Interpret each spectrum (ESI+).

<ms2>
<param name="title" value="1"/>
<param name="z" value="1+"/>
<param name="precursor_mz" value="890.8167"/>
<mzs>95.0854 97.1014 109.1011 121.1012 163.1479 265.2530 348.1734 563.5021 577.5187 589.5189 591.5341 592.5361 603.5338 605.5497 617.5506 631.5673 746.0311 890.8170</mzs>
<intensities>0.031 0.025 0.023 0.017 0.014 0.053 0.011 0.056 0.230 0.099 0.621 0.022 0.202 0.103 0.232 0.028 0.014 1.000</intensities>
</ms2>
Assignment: Level 3: TG 53:2 | C56H104O6 | [M+NH4]+. It comes off at 12.5 min. Energy setting: 21.

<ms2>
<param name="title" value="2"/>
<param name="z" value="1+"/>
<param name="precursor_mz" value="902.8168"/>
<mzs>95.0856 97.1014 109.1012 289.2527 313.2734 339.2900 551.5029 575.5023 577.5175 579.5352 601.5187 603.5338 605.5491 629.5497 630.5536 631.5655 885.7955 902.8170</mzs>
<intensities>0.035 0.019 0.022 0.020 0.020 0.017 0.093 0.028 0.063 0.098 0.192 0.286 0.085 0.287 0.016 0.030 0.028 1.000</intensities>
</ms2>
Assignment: [M+NH4]+ of TG 54:3, C57H104O6 (rule-based lipid annotation). It comes off at 12.5 min. Energy setting: 21.

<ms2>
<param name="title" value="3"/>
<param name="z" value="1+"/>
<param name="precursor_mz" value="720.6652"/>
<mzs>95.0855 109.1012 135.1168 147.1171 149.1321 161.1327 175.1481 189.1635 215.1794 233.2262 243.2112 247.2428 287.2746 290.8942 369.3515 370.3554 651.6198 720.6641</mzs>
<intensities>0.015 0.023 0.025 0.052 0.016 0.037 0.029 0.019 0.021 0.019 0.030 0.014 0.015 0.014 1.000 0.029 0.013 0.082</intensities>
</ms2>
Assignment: Level 3: CE 22:3 | C49H82O2 | [M+NH4]+. The chain is known only by its carbons and double bonds. It comes off at 12.6 min. Energy setting: 21.

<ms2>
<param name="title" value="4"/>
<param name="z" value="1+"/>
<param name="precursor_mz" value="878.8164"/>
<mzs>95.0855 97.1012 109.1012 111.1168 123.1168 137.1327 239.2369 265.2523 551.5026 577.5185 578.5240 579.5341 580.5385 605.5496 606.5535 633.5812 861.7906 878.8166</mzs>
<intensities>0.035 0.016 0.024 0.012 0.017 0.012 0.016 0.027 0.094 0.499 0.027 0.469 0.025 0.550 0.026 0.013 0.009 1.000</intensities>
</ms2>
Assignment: Level 3: TG 52:1 | C55H104O6 | [M+NH4]+. It comes off at 12.6 min. Energy setting: 21.

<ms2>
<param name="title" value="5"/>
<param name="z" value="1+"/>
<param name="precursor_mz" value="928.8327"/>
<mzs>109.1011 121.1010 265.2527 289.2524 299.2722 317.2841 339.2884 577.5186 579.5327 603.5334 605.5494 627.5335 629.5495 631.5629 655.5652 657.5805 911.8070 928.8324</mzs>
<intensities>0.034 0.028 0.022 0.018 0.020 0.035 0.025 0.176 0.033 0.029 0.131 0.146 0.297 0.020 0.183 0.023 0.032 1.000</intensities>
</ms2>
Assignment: Lipid: TG 56:4 (C59H106O6, [M+NH4]+). It comes off at 12.6 min. Energy setting: 21.

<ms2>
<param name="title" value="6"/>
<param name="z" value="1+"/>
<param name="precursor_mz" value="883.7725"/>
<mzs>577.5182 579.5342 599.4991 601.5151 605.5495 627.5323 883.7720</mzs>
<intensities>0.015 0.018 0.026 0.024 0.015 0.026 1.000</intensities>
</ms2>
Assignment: Likely formula C55H104O6 ([M+Na]+, ion C55H104NaO6+). Class: Glycerolipids. It comes off at 12.6 min. Energy setting: 21.

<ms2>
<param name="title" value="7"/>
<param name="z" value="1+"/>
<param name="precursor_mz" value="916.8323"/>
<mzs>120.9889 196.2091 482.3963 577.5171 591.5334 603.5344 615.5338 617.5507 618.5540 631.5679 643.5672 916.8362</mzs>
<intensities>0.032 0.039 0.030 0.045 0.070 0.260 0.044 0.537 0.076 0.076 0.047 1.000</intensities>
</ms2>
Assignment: Tentative composition C58H110NO6+. It comes off at 12.6 min. Energy setting: 21.

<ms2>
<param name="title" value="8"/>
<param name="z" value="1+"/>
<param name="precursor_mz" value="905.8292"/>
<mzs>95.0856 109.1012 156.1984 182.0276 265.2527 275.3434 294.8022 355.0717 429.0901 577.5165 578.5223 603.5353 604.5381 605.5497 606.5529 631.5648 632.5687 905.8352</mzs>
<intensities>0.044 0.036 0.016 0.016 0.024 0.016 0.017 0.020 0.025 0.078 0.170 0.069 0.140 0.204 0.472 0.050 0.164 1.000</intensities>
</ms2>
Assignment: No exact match. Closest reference: TG 52:2 ([M+NH4]+ 876.8015), shifted by +29.0265 (+CH3N). Likely C56H105NO6, observed as [M+NH4]+. Treat the relationship as a lead only. It comes off at 12.6 min. Energy setting: 21.

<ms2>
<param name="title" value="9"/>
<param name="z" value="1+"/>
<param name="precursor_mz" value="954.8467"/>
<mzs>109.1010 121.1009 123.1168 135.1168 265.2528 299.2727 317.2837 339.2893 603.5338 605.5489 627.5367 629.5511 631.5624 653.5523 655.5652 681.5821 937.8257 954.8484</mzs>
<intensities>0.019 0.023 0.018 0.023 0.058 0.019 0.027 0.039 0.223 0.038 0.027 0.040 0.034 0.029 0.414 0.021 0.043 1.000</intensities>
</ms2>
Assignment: Level 3: TG 58:5 | C61H108O6 | [M+NH4]+. It comes off at 12.7 min. Energy setting: 21.

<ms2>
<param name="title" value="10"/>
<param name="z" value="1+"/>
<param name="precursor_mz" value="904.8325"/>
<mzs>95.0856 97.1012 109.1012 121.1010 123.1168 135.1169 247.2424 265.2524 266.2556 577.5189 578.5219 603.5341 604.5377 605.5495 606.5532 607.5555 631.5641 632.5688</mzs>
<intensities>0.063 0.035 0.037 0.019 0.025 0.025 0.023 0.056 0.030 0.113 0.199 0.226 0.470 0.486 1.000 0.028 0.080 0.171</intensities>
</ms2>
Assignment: Lipid: TG 54:2 (C57H106O6, [M+NH4]+). It comes off at 12.7 min. Energy setting: 21.

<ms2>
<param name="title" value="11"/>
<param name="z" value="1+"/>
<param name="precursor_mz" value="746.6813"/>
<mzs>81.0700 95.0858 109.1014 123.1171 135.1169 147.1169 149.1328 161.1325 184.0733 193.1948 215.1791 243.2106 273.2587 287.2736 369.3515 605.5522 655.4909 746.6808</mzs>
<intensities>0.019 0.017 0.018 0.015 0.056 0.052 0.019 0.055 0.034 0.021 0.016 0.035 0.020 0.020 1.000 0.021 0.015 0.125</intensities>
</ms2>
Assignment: CE 24:4, C51H84O2, [M+NH4]+; cholesteryl ester by its class-specific fragments. Double-bond position and branching are not determined. It comes off at 12.7 min. Energy setting: 21.

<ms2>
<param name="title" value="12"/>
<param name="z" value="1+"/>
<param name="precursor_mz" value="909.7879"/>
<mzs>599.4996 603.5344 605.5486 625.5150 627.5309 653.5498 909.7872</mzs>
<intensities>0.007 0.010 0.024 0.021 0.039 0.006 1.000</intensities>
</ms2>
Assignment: Tentative composition C57H106NaO6+. It comes off at 12.7 min. Energy setting: 21.

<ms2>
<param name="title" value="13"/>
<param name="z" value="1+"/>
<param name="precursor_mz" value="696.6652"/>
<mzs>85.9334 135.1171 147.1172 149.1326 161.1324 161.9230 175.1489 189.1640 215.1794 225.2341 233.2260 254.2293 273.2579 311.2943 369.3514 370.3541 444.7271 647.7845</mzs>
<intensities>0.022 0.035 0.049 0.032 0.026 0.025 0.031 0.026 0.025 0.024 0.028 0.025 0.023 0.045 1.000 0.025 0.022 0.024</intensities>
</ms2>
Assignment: [M+NH4]+ of CE 20:1, C47H82O2 (rule-based lipid annotation). Double-bond position and branching are not determined. It comes off at 12.7 min. Energy setting: 21.

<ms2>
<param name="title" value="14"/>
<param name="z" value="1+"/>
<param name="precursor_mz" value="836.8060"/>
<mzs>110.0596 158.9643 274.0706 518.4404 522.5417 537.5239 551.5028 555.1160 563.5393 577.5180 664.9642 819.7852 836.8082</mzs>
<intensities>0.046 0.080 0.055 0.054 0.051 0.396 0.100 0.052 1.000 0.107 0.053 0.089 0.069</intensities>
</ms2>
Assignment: Tentative composition C53H106NO5+. It comes off at 12.8 min. Energy setting: 21.

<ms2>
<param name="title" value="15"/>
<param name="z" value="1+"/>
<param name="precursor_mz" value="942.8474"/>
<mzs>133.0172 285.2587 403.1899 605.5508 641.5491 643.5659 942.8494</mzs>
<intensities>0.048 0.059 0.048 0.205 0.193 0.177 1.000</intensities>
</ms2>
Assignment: [M+NH4]+ of TG 57:4, C60H108O6 (rule-based lipid annotation). It comes off at 12.8 min. Energy setting: 21.

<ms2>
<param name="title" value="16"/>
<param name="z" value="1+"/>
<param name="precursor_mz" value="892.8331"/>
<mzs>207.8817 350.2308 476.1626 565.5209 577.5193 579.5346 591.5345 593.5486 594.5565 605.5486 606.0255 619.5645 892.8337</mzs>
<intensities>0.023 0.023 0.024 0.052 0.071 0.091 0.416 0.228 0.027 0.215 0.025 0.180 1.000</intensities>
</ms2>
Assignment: Level 3: TG 53:1 | C56H106O6 | [M+NH4]+. It comes off at 12.8 min. Energy setting: 21.

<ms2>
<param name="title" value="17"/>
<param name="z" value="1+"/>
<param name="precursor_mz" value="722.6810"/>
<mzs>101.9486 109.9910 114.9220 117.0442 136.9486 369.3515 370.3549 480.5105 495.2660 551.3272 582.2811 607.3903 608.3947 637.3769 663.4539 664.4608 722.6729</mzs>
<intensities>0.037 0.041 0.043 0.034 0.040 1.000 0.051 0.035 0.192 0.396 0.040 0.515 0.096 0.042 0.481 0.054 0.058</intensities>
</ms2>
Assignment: cholesteryl ester; CE 22:2; C49H84O2; [M+NH4]+. It comes off at 12.9 min. Energy setting: 21.

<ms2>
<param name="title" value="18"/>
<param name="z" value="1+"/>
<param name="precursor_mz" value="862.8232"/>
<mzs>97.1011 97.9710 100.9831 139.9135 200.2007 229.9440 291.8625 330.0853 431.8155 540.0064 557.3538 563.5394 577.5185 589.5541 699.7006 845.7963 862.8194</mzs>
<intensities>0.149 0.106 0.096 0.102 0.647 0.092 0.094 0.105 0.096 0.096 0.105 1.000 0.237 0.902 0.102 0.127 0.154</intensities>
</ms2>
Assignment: The ion is C55H108NO5+. It comes off at 12.9 min. Energy setting: 21.

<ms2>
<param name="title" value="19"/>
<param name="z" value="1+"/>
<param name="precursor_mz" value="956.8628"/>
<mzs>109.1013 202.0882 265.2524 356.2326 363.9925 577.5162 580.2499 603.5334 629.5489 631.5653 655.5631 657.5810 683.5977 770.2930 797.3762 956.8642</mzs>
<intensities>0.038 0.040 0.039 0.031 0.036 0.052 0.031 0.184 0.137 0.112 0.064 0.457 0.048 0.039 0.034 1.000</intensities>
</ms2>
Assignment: Lipid: TG 58:4 (C61H110O6, [M+NH4]+). It comes off at 12.9 min. Energy setting: 21.

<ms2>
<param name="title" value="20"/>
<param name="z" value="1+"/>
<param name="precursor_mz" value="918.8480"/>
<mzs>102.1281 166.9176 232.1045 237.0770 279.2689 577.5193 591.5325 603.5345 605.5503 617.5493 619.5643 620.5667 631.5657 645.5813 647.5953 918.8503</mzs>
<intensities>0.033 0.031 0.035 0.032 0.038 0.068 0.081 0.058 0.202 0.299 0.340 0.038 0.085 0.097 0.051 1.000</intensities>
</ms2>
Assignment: Level 3: TG 55:2 | C58H108O6 | [M+NH4]+. It comes off at 12.9 min. Energy setting: 21.

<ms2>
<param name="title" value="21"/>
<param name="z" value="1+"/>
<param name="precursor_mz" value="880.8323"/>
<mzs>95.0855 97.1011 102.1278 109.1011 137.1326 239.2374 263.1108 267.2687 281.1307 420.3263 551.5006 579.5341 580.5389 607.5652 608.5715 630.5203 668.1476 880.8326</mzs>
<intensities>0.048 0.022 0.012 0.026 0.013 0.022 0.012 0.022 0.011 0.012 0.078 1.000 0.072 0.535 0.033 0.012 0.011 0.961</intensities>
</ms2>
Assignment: [M+NH4]+ of TG 52:0, C55H106O6 (rule-based lipid annotation). It comes off at 12.9 min. Energy setting: 21.

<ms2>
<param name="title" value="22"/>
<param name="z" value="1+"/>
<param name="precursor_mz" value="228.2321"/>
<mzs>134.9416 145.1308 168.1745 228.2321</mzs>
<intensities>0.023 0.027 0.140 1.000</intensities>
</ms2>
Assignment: The ion is C14H30NO+. It comes off at 13.0 min. Energy setting: 21.

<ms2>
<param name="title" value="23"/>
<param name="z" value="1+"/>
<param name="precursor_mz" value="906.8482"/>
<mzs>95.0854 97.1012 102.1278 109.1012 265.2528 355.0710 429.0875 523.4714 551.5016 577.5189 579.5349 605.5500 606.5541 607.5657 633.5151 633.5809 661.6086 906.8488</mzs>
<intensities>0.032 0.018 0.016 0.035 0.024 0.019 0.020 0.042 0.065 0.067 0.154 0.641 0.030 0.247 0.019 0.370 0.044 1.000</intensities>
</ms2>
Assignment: triacylglycerol; TG 54:1; C57H108O6; [M+NH4]+. It comes off at 13.0 min. Energy setting: 21.

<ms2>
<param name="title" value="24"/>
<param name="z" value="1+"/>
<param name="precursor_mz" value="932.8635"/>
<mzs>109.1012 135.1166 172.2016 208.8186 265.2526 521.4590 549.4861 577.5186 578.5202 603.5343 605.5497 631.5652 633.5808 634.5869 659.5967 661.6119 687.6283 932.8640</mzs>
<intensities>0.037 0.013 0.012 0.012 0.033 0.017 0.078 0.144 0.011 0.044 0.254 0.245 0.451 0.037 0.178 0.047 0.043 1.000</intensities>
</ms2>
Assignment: Lipid: TG 56:2 (C59H110O6, [M+NH4]+). It comes off at 13.1 min. Energy setting: 21.

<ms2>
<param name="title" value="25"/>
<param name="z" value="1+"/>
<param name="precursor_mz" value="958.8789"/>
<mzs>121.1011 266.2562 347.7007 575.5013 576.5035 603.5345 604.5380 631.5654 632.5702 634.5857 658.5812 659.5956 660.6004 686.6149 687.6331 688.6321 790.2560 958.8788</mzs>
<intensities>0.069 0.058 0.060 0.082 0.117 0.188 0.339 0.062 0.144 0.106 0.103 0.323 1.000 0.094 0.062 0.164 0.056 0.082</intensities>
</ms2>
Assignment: [M+NH4]+ of TG 58:3, C61H112O6 (rule-based lipid annotation). It comes off at 13.2 min. Energy setting: 21.

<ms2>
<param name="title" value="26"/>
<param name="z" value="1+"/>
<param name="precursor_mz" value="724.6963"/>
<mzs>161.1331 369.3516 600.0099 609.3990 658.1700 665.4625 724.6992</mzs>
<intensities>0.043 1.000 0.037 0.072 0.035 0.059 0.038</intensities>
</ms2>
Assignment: CE 22:1, C49H86O2, [M+NH4]+; cholesteryl ester by its class-specific fragments. It comes off at 13.2 min. Energy setting: 21.

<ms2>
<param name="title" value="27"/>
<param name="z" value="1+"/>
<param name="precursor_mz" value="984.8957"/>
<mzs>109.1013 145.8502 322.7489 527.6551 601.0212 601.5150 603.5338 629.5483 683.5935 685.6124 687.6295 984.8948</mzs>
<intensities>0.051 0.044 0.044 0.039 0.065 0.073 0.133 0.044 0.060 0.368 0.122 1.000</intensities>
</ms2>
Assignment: [M+NH4]+ of TG 60:4, C63H114O6 (rule-based lipid annotation). It comes off at 13.3 min. Energy setting: 21.

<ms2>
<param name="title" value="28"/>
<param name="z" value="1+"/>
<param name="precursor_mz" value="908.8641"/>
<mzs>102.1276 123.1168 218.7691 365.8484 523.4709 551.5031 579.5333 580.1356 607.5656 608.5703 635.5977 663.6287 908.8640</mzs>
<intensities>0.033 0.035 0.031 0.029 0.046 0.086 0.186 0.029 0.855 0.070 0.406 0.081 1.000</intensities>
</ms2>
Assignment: Lipid: TG 54:0 (C57H110O6, [M+NH4]+). It comes off at 13.4 min. Energy setting: 21.

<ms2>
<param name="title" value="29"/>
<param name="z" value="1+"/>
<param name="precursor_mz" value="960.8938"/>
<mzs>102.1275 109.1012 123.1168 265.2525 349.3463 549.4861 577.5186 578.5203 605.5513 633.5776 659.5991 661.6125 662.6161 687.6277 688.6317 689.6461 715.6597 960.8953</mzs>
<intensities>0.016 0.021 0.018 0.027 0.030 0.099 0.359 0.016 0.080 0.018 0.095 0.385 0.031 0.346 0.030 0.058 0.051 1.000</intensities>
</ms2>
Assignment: [M+NH4]+ of TG 58:2, C61H114O6 (rule-based lipid annotation). It comes off at 13.4 min. Energy setting: 21.

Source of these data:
Source: Homo sapiens; human cytomegalovirus
Instrument: Thermo Orbitrap Exploris 240
Preparation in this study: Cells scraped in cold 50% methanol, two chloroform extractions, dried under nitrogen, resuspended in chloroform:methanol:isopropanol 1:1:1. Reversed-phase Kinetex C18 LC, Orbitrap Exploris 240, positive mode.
Sample: time: 72 hours post infection; method: positive mode, reversed phase C18; treatment: HCMV infection with vehicle (water); strain: primary human foreskin fibroblasts (HFF); material: cultured primary fibroblast cells
Study: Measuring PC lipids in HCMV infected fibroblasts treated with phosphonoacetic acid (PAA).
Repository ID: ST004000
